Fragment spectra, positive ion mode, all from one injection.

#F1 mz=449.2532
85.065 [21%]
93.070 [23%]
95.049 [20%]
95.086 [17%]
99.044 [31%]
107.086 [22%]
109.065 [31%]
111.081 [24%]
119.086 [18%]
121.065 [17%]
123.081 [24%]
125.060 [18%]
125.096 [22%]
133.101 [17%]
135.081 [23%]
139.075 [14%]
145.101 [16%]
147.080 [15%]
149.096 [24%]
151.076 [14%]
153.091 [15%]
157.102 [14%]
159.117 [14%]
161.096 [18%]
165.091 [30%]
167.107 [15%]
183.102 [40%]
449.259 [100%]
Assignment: No confident match or formula. Retention time: 9.4 min.

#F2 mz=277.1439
85.029 [40%] C4H5O2+ (loss of C12H16O2)
99.044 [17%] C5H7O2+ (loss of C11H14O2)
105.070 [20%] C8H9+ (loss of C8H12O4)
109.065 [23%] C7H9O+ (loss of C9H12O3)
119.086 [81%] C9H11+ (loss of C7H10O4)
125.060 [29%]
131.085 [16%] C10H11+ (loss of C6H10O4)
133.101 [40%]
137.060 [100%] C8H9O2+ (loss of C8H12O2)
143.086 [17%] C11H11+ (loss of C5H10O4)
147.080 [31%] C10H11O+ (loss of C6H10O3)
149.060 [37%] C9H9O2+ (loss of C7H12O2)
149.096 [23%]
157.101 [23%] C12H13+ (loss of C4H8O4)
159.081 [31%] C11H11O+ (loss of C5H10O3)
161.096 [52%] C11H13O+ (loss of C5H8O3)
163.075 [26%] C10H11O2+ (loss of C6H10O2)
165.055 [74%] C9H9O3+ (loss of C7H12O)
175.112 [24%] C12H15O+ (loss of C4H6O3)
185.096 [31%] C13H13O+ (loss of C3H8O3)
187.075 [24%] C12H11O2+ (loss of C4H10O2)
199.112 [26%] C14H15O+ (loss of C2H6O3)
203.107 [46%] C13H15O2+ (loss of C3H6O2)
217.122 [45%] C14H17O2+ (loss of C2H4O2)
227.107 [27%] C15H15O2+ (loss of CH6O2)
245.117 [49%] C15H17O3+ (loss of CH4O)
259.169 [17%]
277.143 [66%] C16H21O4+ (precursor)
Assignment: Ion formula C16H21O4+; adduct and structure open. Confidence 0.97. Retention time: 9.5 min.

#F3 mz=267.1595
81.070 [23%] C6H9+ (loss of C9H14O4)
93.070 [26%] C7H9+ (loss of C8H14O4)
95.086 [28%] C7H11+ (loss of C8H12O4)
99.044 [39%] C5H7O2+ (loss of C10H16O2)
105.070 [22%] C8H9+ (loss of C7H14O4)
107.085 [28%] C8H11+ (loss of C7H12O4)
109.065 [27%] C7H9O+ (loss of C8H14O3)
111.081 [25%] C7H11O+ (loss of C8H12O3)
119.086 [29%] C9H11+ (loss of C6H12O4)
121.101 [44%]
123.080 [37%]
133.101 [25%]
139.075 [24%] C8H11O2+ (loss of C7H12O2)
147.117 [22%] C11H15+ (loss of C4H8O4)
149.096 [33%]
167.107 [22%] C10H15O2+ (loss of C5H8O2)
171.117 [25%] C13H15+ (loss of C2H8O4)
175.076 [27%]
175.112 [24%] C12H15O+ (loss of C3H8O3)
189.128 [39%] C13H17O+ (loss of C2H6O3)
191.107 [34%] C12H15O2+ (loss of C3H8O2)
207.102 [24%] C12H15O3+ (loss of C3H8O)
207.138 [36%] C13H19O2+ (loss of C2H4O2)
209.117 [100%] C12H17O3+ (loss of C3H6O)
231.138 [36%] C15H19O2+ (loss of 2 H2O)
249.148 [61%] C15H21O3+ (loss of H2O)
249.185 [21%]
267.159 [51%] C15H23O4+ (precursor)
Assignment: Ion formula C15H23O4+; adduct and structure open. Confidence 1.00. Retention time: 9.5 min.

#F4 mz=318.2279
81.070 [6%] C6H9+
85.029 [5%] C4H5O2+
85.065 [69%] C5H9O+
93.070 [9%] C7H9+
95.086 [12%] C7H11+
97.065 [5%] C6H9O+
99.044 [7%] C5H7O2+
107.086 [11%] C8H11+
109.065 [4%] C7H9O+
109.101 [5%] C8H13+
111.081 [8%] C7H11O+
113.060 [100%] C6H9O2+
121.101 [6%]
123.080 [17%]
133.101 [6%]
135.081 [4%]
135.117 [25%] C10H15+ (loss of C6H17NO5)
147.117 [5%] C11H15+ (loss of C5H17NO5)
149.133 [6%] C11H17+ (loss of C5H15NO5)
153.127 [5%] C10H17O+ (loss of C6H15NO4)
163.148 [10%] C12H19+ (loss of C4H13NO5)
165.127 [11%] C11H17O+ (loss of C5H15NO4)
173.132 [11%] C13H17+ (loss of C3H15NO5)
183.174 [10%] C12H23O+ (loss of C4H9NO4)
191.143 [36%] C13H19O+ (loss of C3H13NO4)
209.154 [99%] C13H21O2+ (loss of C3H11NO3)
225.149 [6%] C13H21O3+ (loss of C3H11NO2)
269.175 [58%] C15H25O4+ (loss of CH7NO)
Assignment: Tentative composition C16H32NO5+. Confidence 0.89. Retention time: 9.5 min.

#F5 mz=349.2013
85.065 [21%] C5H9O+
93.070 [28%] C7H9+
95.049 [18%] C6H7O+
95.086 [20%] C7H11+
99.044 [38%] C5H7O2+
105.070 [17%] C8H9+
107.086 [20%] C8H11+
109.065 [39%] C7H9O+
119.086 [28%] C9H11+
121.101 [18%]
123.080 [30%]
125.060 [20%]
133.101 [20%]
135.080 [28%]
145.101 [22%]
147.081 [19%] C10H11O+
147.117 [24%] C11H15+
149.096 [23%]
161.096 [19%] C11H13O+ (loss of C9H16O4)
163.112 [20%] C11H15O+ (loss of C9H14O4)
165.091 [48%]
175.112 [19%] C12H15O+ (loss of C8H14O4)
183.102 [82%] C10H15O3+ (loss of C10H14O2)
187.112 [17%] C13H15O+ (loss of C7H14O4)
189.127 [20%] C13H17O+ (loss of C7H12O4)
313.180 [16%] C20H25O3+ (loss of 2 H2O)
331.190 [34%] C20H27O4+ (loss of H2O)
349.199 [100%] C20H29O5+ (precursor)
Assignment: Ion formula C20H29O5+; adduct and structure open. Confidence 0.99. Retention time: 9.5 min.

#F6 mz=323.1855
93.070 [22%] C7H9+
95.086 [19%] C7H11+
97.065 [20%] C6H9O+
99.044 [26%] C5H7O2+
107.086 [21%] C8H11+
109.065 [26%] C7H9O+
111.080 [34%] C7H11O+
119.086 [21%] C9H11+
121.101 [19%]
123.080 [17%]
133.101 [19%]
135.080 [30%]
145.101 [20%]
149.096 [24%]
161.096 [24%] C11H13O+ (loss of C7H14O4)
179.107 [22%] C11H15O2+ (loss of C7H12O3)
189.091 [23%] C12H13O2+ (loss of C6H14O3)
207.102 [18%] C12H15O3+ (loss of C6H12O2)
219.174 [19%] C15H23O+ (loss of C3H4O4)
235.169 [19%] C15H23O2+ (loss of C3H4O3)
245.154 [35%] C16H21O2+ (loss of C2H6O3)
249.112 [18%] C14H17O4+ (loss of C4H10O)
263.164 [95%] C16H23O3+ (loss of C2H4O2)
273.149 [18%] C17H21O3+ (loss of CH6O2)
277.180 [26%] C17H25O3+ (loss of CH2O2)
291.160 [26%] C17H23O4+ (loss of CH4O)
305.176 [18%]
323.185 [100%] C18H27O5+ (precursor)
Assignment: Ion formula C18H27O5+; adduct and structure open. Confidence 1.00. Retention time: 9.5 min.

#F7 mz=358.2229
93.070 [43%] C7H9+
95.086 [12%] C7H11+
97.065 [10%] C6H9O+
111.080 [9%] C7H11O+
115.075 [19%] C6H11O2+
123.080 [16%]
133.101 [11%]
139.075 [17%] C8H11O2+
145.101 [11%]
151.075 [17%] C9H11O2+
151.112 [13%] C10H15O+
161.096 [9%] C11H13O+ (loss of C7H19NO5)
171.101 [15%] C9H15O3+ (loss of C9H17NO3)
179.107 [12%] C11H15O2+ (loss of C7H17NO4)
183.102 [69%] C10H15O3+ (loss of C8H17NO3)
213.128 [11%] C15H17O+ (loss of C3H15NO5)
219.175 [16%] C15H23O+ (loss of C3H9NO5)
231.138 [10%] C15H19O2+ (loss of C3H13NO4)
235.169 [10%] C15H23O2+ (loss of C3H9NO4)
245.154 [22%] C16H21O2+ (loss of C2H11NO4)
263.164 [100%] C16H23O3+ (loss of C2H9NO3)
267.123 [13%]
273.149 [15%] C17H21O3+ (loss of CH11NO3)
277.180 [54%] C17H25O3+ (loss of CH7NO3)
291.160 [62%] C17H23O4+ (loss of CH9NO2)
305.175 [18%] C18H25O4+ (loss of 2 H2O + NH3)
323.186 [83%] C18H27O5+ (loss of H2O + NH3)
341.197 [15%] C18H29O6+ (loss of NH3)
Assignment: Ion C18H32NO6+, likely [M+NH4]+ of C18H28O6; structure open. Confidence 0.94. Retention time: 9.5 min.

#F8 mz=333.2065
85.065 [42%] C5H9O+
93.070 [35%] C7H9+
95.049 [29%] C6H7O+
95.086 [33%] C7H11+
99.044 [50%] C5H7O2+
107.086 [34%] C8H11+
109.065 [66%] C7H9O+
113.060 [41%] C6H9O2+
119.086 [34%] C9H11+
121.065 [30%]
123.080 [47%]
125.060 [34%]
125.096 [36%] C8H13O+
135.080 [48%]
137.096 [30%] C9H13O+ (loss of C11H16O3)
145.101 [43%]
147.081 [34%] C10H11O+ (loss of C10H18O3)
149.096 [57%]
159.117 [32%] C12H15+ (loss of C8H14O4)
161.096 [36%] C11H13O+ (loss of C9H16O3)
165.091 [88%]
183.102 [100%] C10H15O3+ (loss of C10H14O)
187.112 [38%] C13H15O+ (loss of C7H14O3)
205.122 [35%] C13H17O2+ (loss of C7H12O2)
275.164 [54%] C17H23O3+ (loss of C3H6O)
297.185 [31%] C20H25O2+ (loss of 2 H2O)
315.196 [61%] C20H27O3+ (loss of H2O)
333.205 [91%] C20H29O4+ (precursor)
Assignment: Ion formula C20H29O4+; adduct and structure open. Confidence 1.00. Retention time: 9.5 min.

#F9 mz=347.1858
85.065 [9%] C5H9O+
93.070 [13%] C7H9+
95.049 [13%] C6H7O+
95.086 [14%] C7H11+
97.065 [12%] C6H9O+
99.044 [19%] C5H7O2+
105.070 [9%] C8H9+
107.086 [11%] C8H11+
109.065 [17%] C7H9O+
111.080 [10%] C7H11O+
119.086 [12%] C9H11+
121.065 [10%]
121.101 [9%]
123.080 [14%]
125.060 [10%]
133.101 [9%]
135.080 [14%]
139.075 [9%] C8H11O2+
145.101 [11%]
147.080 [9%] C10H11O+
149.096 [13%]
157.101 [9%] C12H13+ (loss of C8H14O5)
159.117 [10%] C12H15+ (loss of C8H12O5)
161.096 [11%] C11H13O+ (loss of C9H14O4)
165.091 [35%]
173.096 [11%] C12H13O+ (loss of C8H14O4)
329.175 [13%] C20H25O4+ (loss of H2O)
347.183 [100%] C20H27O5+ (precursor)
Assignment: Ion formula C20H27O5+; adduct and structure open. Confidence 1.00. Retention time: 9.5 min.

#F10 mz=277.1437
93.070 [21%] C7H9+ (loss of C9H12O4)
95.086 [24%] C7H11+ (loss of C9H10O4)
99.044 [26%] C5H7O2+ (loss of C11H14O2)
105.070 [22%] C8H9+ (loss of C8H12O4)
107.086 [21%] C8H11+ (loss of C8H10O4)
109.065 [34%] C7H9O+ (loss of C9H12O3)
119.086 [34%] C9H11+ (loss of C7H10O4)
123.080 [24%]
133.101 [24%]
135.080 [27%]
137.060 [26%] C8H9O2+ (loss of C8H12O2)
147.117 [22%] C11H15+ (loss of C5H6O4)
149.023 [100%] C8H5O3+ (loss of C8H16O)
149.096 [45%]
157.101 [29%] C12H13+ (loss of C4H8O4)
159.081 [25%] C11H11O+ (loss of C5H10O3)
159.117 [23%] C12H15+ (loss of C4H6O4)
161.096 [35%] C11H13O+ (loss of C5H8O3)
171.117 [20%] C13H15+ (loss of C3H6O4)
175.112 [28%] C12H15O+ (loss of C4H6O3)
185.096 [30%] C13H13O+ (loss of C3H8O3)
199.112 [37%] C14H15O+ (loss of C2H6O3)
203.107 [43%] C13H15O2+ (loss of C3H6O2)
217.122 [39%] C14H17O2+ (loss of C2H4O2)
241.159 [20%]
245.117 [40%] C15H17O3+ (loss of CH4O)
259.169 [43%]
277.143 [77%] C16H21O4+ (precursor)
Assignment: Ion formula C16H21O4+; adduct and structure open. Confidence 0.99. Retention time: 9.5 min.

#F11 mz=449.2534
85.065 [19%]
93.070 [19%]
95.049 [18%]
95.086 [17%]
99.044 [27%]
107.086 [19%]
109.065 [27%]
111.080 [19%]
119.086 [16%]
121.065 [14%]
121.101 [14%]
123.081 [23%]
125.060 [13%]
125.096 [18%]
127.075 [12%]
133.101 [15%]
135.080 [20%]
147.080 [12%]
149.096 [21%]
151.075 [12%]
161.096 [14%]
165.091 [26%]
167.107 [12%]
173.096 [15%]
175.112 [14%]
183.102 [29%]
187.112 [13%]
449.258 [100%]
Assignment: No annotation. Retention time: 9.6 min.

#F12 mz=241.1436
81.070 [8%] C6H9+ (loss of C7H12O4)
93.070 [19%] C7H9+ (loss of C6H12O4)
95.086 [10%] C7H11+ (loss of C6H10O4)
99.044 [14%] C5H7O2+ (loss of C8H14O2)
105.070 [11%] C8H9+ (loss of C5H12O4)
107.086 [29%] C8H11+ (loss of C5H10O4)
109.065 [8%] C7H9O+ (loss of C6H12O3)
117.070 [10%] C9H9+ (loss of C4H12O4)
119.086 [8%] C9H11+ (loss of C4H10O4)
121.065 [16%]
121.101 [30%]
123.080 [9%]
125.060 [8%]
125.096 [9%] C8H13O+ (loss of C5H8O3)
131.086 [28%] C10H11+ (loss of C3H10O4)
135.080 [19%]
135.117 [9%] C10H15+ (loss of C3H6O4)
145.101 [11%]
149.096 [82%]
153.128 [9%] C10H17O+ (loss of C3H4O3)
159.081 [11%] C11H11O+ (loss of C2H10O3)
163.112 [15%] C11H15O+ (loss of C2H6O3)
167.107 [10%] C10H15O2+ (loss of C3H6O2)
177.091 [54%] C11H13O2+ (loss of C2H8O2)
181.122 [37%] C11H17O2+ (loss of C2H4O2)
183.102 [12%] C10H15O3+ (loss of C3H6O)
191.107 [11%] C12H15O2+ (loss of CH6O2)
209.117 [100%] C12H17O3+ (loss of CH4O)
Assignment: Ion C13H21O4+, likely [M+H]+ of C13H20O4; structure open. Confidence 0.92. Retention time: 9.6 min.

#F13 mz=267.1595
81.070 [24%] C6H9+ (loss of C9H14O4)
85.065 [20%] C5H9O+ (loss of C10H14O3)
93.070 [26%] C7H9+ (loss of C8H14O4)
95.086 [29%] C7H11+ (loss of C8H12O4)
99.044 [35%] C5H7O2+ (loss of C10H16O2)
105.070 [23%] C8H9+ (loss of C7H14O4)
107.086 [27%] C8H11+ (loss of C7H12O4)
109.065 [28%] C7H9O+ (loss of C8H14O3)
109.101 [31%] C8H13+ (loss of C7H10O4)
119.086 [27%] C9H11+ (loss of C6H12O4)
121.101 [34%]
123.080 [32%]
125.060 [23%]
133.101 [24%]
135.080 [20%]
147.117 [22%] C11H15+ (loss of C4H8O4)
149.096 [34%]
157.101 [24%] C12H13+ (loss of C3H10O4)
167.107 [21%] C10H15O2+ (loss of C5H8O2)
175.112 [28%] C12H15O+ (loss of C3H8O3)
189.127 [41%] C13H17O+ (loss of C2H6O3)
191.107 [33%] C12H15O2+ (loss of C3H8O2)
207.138 [30%] C13H19O2+ (loss of C2H4O2)
209.117 [100%] C12H17O3+ (loss of C3H6O)
231.138 [31%] C15H19O2+ (loss of 2 H2O)
235.133 [26%] C14H19O3+ (loss of CH4O)
249.148 [57%] C15H21O3+ (loss of H2O)
267.157 [40%] C15H23O4+ (precursor)
Assignment: Ion formula C15H23O4+; adduct and structure open. Confidence 1.00. Retention time: 9.6 min.

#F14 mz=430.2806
85.065 [58%] C5H9O+
93.070 [35%] C7H9+
95.049 [28%] C6H7O+
99.044 [36%] C5H7O2+
107.086 [30%] C8H11+
109.065 [35%] C7H9O+
111.080 [29%] C7H11O+
115.039 [99%] C5H7O3+
121.065 [40%]
123.080 [48%]
125.096 [27%] C8H13O+
133.101 [31%]
135.080 [39%]
149.096 [27%]
151.112 [83%] C10H15O+
165.091 [28%]
167.107 [69%] C10H15O2+
175.112 [26%] C12H15O+
179.107 [54%] C11H15O2+
183.102 [57%] C10H15O3+
207.138 [59%] C13H19O2+
251.164 [33%] C15H23O3+ (loss of C7H17NO4)
313.179 [40%]
331.190 [99%] C20H27O4+ (loss of C2H13NO3)
345.207 [39%] C21H29O4+ (loss of CH11NO3)
349.201 [100%] C20H29O5+ (loss of C2H11NO2)
363.217 [38%] C21H31O5+ (loss of CH9NO2)
381.228 [90%] C21H33O6+ (loss of CH7NO)
Assignment: Ion C22H40NO7+, likely [M+NH4]+ of C22H36O7; structure open. Confidence 0.95. Retention time: 9.6 min.

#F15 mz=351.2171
85.065 [53%] C5H9O+
93.070 [64%] C7H9+
95.086 [59%] C7H11+
99.044 [100%] C5H7O2+
105.070 [60%] C8H9+
107.086 [60%] C8H11+
109.065 [89%] C7H9O+
111.080 [55%] C7H11O+
119.085 [66%] C9H11+
121.101 [57%]
123.080 [80%]
125.096 [62%] C8H13O+
127.075 [47%] C7H11O2+
133.101 [57%]
135.080 [82%]
139.075 [56%] C8H11O2+
145.101 [57%]
149.096 [82%]
159.117 [46%] C12H15+ (loss of C8H16O5)
165.091 [70%]
183.102 [74%] C10H15O3+ (loss of C10H16O2)
189.127 [46%] C13H17O+ (loss of C7H14O4)
191.179 [68%] C14H23+ (loss of C6H8O5)
205.122 [56%] C13H17O2+ (loss of C7H14O3)
315.157 [48%]
315.196 [59%] C20H27O3+ (loss of 2 H2O)
333.206 [94%] C20H29O4+ (loss of H2O)
351.216 [94%] C20H31O5+ (precursor)
Assignment: Ion formula C20H31O5+; adduct and structure open. Confidence 1.00. Retention time: 9.6 min.

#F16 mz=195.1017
79.054 [3%]
91.054 [2%]
93.070 [4%] C7H9+ (loss of C4H6O3)
107.049 [3%]
107.086 [10%] C8H11+ (loss of C3H4O3)
117.070 [4%]
121.065 [8%]
135.080 [100%]
163.075 [30%] C10H11O2+ (loss of CH4O)
195.102 [6%] C11H15O3+ (precursor)
Assignment: Ion formula C11H15O3+; adduct and structure open. Confidence 1.00. Retention time: 9.6 min.

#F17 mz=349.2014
81.070 [29%] C6H9+
85.065 [42%] C5H9O+
93.070 [36%] C7H9+
95.049 [31%] C6H7O+
95.086 [34%] C7H11+
99.044 [47%] C5H7O2+
107.086 [40%] C8H11+
109.065 [66%] C7H9O+
111.080 [31%] C7H11O+
119.086 [32%] C9H11+
121.065 [29%]
121.101 [38%]
123.080 [47%]
125.060 [29%]
135.080 [50%]
139.075 [31%] C8H11O2+
145.101 [35%]
147.080 [29%] C10H11O+
149.096 [39%]
151.075 [32%] C9H11O2+ (loss of C11H18O3)
161.096 [33%] C11H13O+ (loss of C9H16O4)
165.091 [45%]
167.107 [31%] C10H15O2+ (loss of C10H14O3)
183.102 [62%] C10H15O3+ (loss of C10H14O2)
187.112 [33%] C13H15O+ (loss of C7H14O4)
313.180 [32%] C20H25O3+ (loss of 2 H2O)
331.191 [51%] C20H27O4+ (loss of H2O)
349.199 [100%] C20H29O5+ (precursor)
Assignment: Ion formula C20H29O5+; adduct and structure open. Confidence 0.99. Retention time: 9.6 min.

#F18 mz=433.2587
85.065 [49%] C5H9O+
93.070 [52%] C7H9+
95.049 [52%] C6H7O+
95.086 [43%] C7H11+
99.044 [76%] C5H7O2+
107.086 [54%] C8H11+
109.065 [78%] C7H9O+
111.081 [51%] C7H11O+
119.086 [47%] C9H11+
121.101 [39%]
123.081 [63%]
125.060 [45%]
125.096 [39%] C8H13O+
133.101 [39%]
135.080 [60%]
145.101 [46%]
149.096 [60%]
151.076 [40%] C9H11O2+
153.091 [38%] C9H13O2+
159.117 [49%] C12H15+
161.096 [44%] C11H13O+
165.091 [64%]
175.112 [37%] C12H15O+
183.102 [74%] C10H15O3+
209.117 [41%] C12H17O3+
267.159 [41%] C15H23O4+ (loss of C10H14O2)
415.253 [45%]
433.264 [100%]
Assignment: Ion formula C25H37O6+; adduct and structure open. Confidence 0.91. Retention time: 9.6 min.

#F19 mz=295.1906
83.049 [5%] C5H7O+
83.086 [10%] C6H11+
85.029 [71%] C4H5O2+
95.086 [4%] C7H11+
101.023 [34%] C4H5O3+ (loss of C13H22O)
109.065 [5%] C7H9O+ (loss of C10H18O3)
111.080 [4%] C7H11O+ (loss of C10H16O3)
119.085 [6%] C9H11+ (loss of C8H16O4)
121.101 [9%]
125.096 [4%] C8H13O+ (loss of C9H14O3)
133.101 [13%]
137.060 [7%] C8H9O2+ (loss of C9H18O2)
137.096 [5%] C9H13O+ (loss of C8H14O3)
139.112 [23%] C9H15O+ (loss of C8H12O3)
157.101 [4%] C12H13+ (loss of C5H14O4)
161.096 [12%] C11H13O+ (loss of C6H14O3)
165.055 [10%] C9H9O3+ (loss of C8H18O)
167.107 [4%] C10H15O2+ (loss of C7H12O2)
175.112 [34%] C12H15O+ (loss of C5H12O3)
179.107 [9%] C11H15O2+ (loss of C6H12O2)
193.122 [31%] C12H17O2+ (loss of C5H10O2)
195.174 [5%] C13H23O+ (loss of C4H4O3)
203.107 [15%]
221.117 [100%] C13H17O3+ (loss of C4H10O)
239.128 [21%] C13H19O4+ (loss of C4H8)
249.185 [4%] C16H25O2+ (loss of CH2O2)
277.180 [6%] C17H25O3+ (loss of H2O)
295.190 [23%] C17H27O4+ (precursor)
Assignment: Ion C17H27O4+, likely [M+H]+ of C17H26O4; structure open. Confidence 0.86. Retention time: 9.6 min.

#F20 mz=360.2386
83.086 [3%]
93.070 [3%]
95.049 [2%]
95.086 [2%]
97.065 [13%] C6H9O+
101.060 [6%] C5H9O2+
109.101 [12%] C8H13+
111.080 [23%] C7H11O+
115.075 [7%] C6H11O2+
121.065 [2%]
123.080 [2%]
127.075 [4%] C7H11O2+
129.055 [9%] C6H9O3+
139.075 [66%] C8H11O2+
151.075 [2%]
155.071 [3%]
155.107 [12%] C9H15O2+
157.086 [100%] C8H13O3+
173.117 [24%] C9H17O3+ (loss of C9H17NO3)
183.102 [13%] C10H15O3+ (loss of C8H19NO3)
185.081 [3%]
187.133 [4%]
293.175 [3%]
293.211 [3%]
311.186 [41%] C17H27O5+ (loss of CH7NO)
311.220 [3%]
329.196 [3%]
343.212 [6%] C18H31O6+ (loss of NH3)
Assignment: Ion C18H34NO6+, likely [M+NH4]+ of C18H30O6; structure open. Confidence 0.99. Retention time: 9.7 min.

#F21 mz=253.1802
81.070 [9%] C6H9+ (loss of C9H16O3)
85.065 [100%] C5H9O+ (loss of C10H16O2)
95.086 [13%] C7H11+ (loss of C8H14O3)
107.086 [36%] C8H11+ (loss of C7H14O3)
109.065 [8%] C7H9O+ (loss of C8H16O2)
109.101 [14%] C8H13+ (loss of C7H12O3)
113.060 [35%] C6H9O2+ (loss of C9H16O)
119.086 [19%] C9H11+ (loss of C6H14O3)
121.101 [18%]
123.080 [8%]
123.117 [13%] C9H15+ (loss of C6H10O3)
125.096 [24%] C8H13O+ (loss of C7H12O2)
133.101 [17%]
135.117 [12%] C10H15+ (loss of C5H10O3)
137.096 [11%] C9H13O+ (loss of C6H12O2)
147.117 [8%] C11H15+ (loss of C4H10O3)
149.133 [11%] C11H17+ (loss of C4H8O3)
151.112 [22%] C10H15O+ (loss of C5H10O2)
159.117 [23%] C12H15+ (loss of C3H10O3)
167.143 [9%] C11H19O+ (loss of C4H6O2)
175.148 [16%] C13H19+ (loss of C2H6O3)
177.127 [22%] C12H17O+ (loss of C3H8O2)
193.159 [11%] C13H21O+ (loss of C2H4O2)
199.148 [15%] C15H19+ (loss of 3 H2O)
209.154 [49%] C13H21O2+ (loss of C2H4O)
217.159 [16%] C15H21O+ (loss of 2 H2O)
235.169 [38%] C15H23O2+ (loss of H2O)
253.181 [11%] C15H25O3+ (precursor)
Assignment: Ion C15H25O3+, likely [M+H]+ of C15H24O3; structure open. Confidence 0.85. Retention time: 9.7 min.

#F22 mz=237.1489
81.070 [18%] C6H9+ (loss of C8H12O3)
85.065 [38%] C5H9O+ (loss of C9H12O2)
93.070 [15%] C7H9+ (loss of C7H12O3)
95.086 [12%] C7H11+ (loss of C7H10O3)
105.070 [15%] C8H9+ (loss of C6H12O3)
107.086 [20%] C8H11+ (loss of C6H10O3)
109.065 [32%] C7H9O+ (loss of C7H12O2)
119.086 [19%] C9H11+ (loss of C5H10O3)
121.101 [28%]
123.080 [23%]
127.075 [13%] C7H11O2+ (loss of C7H10O)
131.086 [14%] C10H11+ (loss of C4H10O3)
133.101 [11%]
135.080 [10%]
135.117 [17%] C10H15+ (loss of C4H6O3)
145.101 [23%]
147.081 [24%] C10H11O+ (loss of C4H10O2)
149.023 [25%]
149.096 [51%]
159.117 [37%] C12H15+ (loss of C2H6O3)
161.133 [13%] C12H17+ (loss of C2H4O3)
163.112 [100%] C11H15O+ (loss of C3H6O2)
177.127 [40%] C12H17O+ (loss of C2H4O2)
187.112 [12%] C13H15O+ (loss of CH6O2)
201.164 [9%]
205.123 [28%] C13H17O2+ (loss of CH4O)
219.174 [9%]
237.149 [48%] C14H21O3+ (precursor)
Assignment: Ion formula C14H21O3+; adduct and structure open. Confidence 1.00. Retention time: 9.7 min.

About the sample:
Source given for the study: environmental samples
Acquired on: Q Exactive
Preparation in this study: DOM solid-phase extracted on PPL cartridges, eluted with methanol; LC-MS on Q Exactive.
Extract: PPL solid-phase extraction, methanol
Material: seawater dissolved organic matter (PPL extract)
Setting: water depth 150 m
Dataset: DOM - Patagonia Fjord
Tags: DOM, non-targted metabolomics, Sea water, Patagonia
Accession: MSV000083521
